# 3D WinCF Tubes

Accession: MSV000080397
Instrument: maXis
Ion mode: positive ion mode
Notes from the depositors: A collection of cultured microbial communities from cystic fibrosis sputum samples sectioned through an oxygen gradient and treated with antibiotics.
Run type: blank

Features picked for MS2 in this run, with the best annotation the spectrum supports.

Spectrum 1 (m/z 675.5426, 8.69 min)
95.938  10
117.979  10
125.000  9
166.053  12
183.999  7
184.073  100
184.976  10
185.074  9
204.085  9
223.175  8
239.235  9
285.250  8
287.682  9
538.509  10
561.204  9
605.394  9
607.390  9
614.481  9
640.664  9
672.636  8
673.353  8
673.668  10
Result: SM 32:1;O2, C37H75N2O6P, [M+H]+; sphingomyelin by its class-specific fragments. Sum composition; the individual chains are not resolved.
Annotated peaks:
- 125.000 = C2H6O4P+
- 183.999 = C3H7NO6P+
- 239.235 = C16H31O+

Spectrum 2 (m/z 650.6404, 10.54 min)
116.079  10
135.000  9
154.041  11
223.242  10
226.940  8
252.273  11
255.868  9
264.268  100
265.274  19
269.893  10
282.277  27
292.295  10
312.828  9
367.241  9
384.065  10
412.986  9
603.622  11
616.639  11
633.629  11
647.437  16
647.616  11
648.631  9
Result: Lipid: Cer 18:1;O2/24:0 (C42H83NO3, [M+H]+).
Annotated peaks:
- 223.242 = C16H31+
- 264.268 = C18H34N+
- 282.277 = C18H36NO+

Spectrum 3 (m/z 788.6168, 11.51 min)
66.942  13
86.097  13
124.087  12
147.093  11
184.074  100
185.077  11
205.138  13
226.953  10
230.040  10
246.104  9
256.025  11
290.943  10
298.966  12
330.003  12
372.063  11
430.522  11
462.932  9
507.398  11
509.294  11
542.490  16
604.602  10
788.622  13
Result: PC 36:1, C44H86NO8P, [M+H]+; phosphatidylcholine by its class-specific fragments.
Annotated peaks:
- 86.097 = C5H12N+
- 230.040 = C5H13NO7P+
- 604.602 = C40H78NO2+ (loss of C4H9O6P)
- 788.622 = C44H87NO8P+ precursor

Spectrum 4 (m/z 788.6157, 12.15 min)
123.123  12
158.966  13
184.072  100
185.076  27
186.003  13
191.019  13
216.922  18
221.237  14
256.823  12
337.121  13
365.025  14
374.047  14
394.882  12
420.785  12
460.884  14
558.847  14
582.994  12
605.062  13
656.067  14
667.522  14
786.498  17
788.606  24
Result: PC 36:1, C44H86NO8P, [M+H]+; phosphatidylcholine by its class-specific fragments.
Annotated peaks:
- 667.522 = C36H76O8P+ (loss of C8H11N)
- 788.606 = C44H87NO8P+ precursor
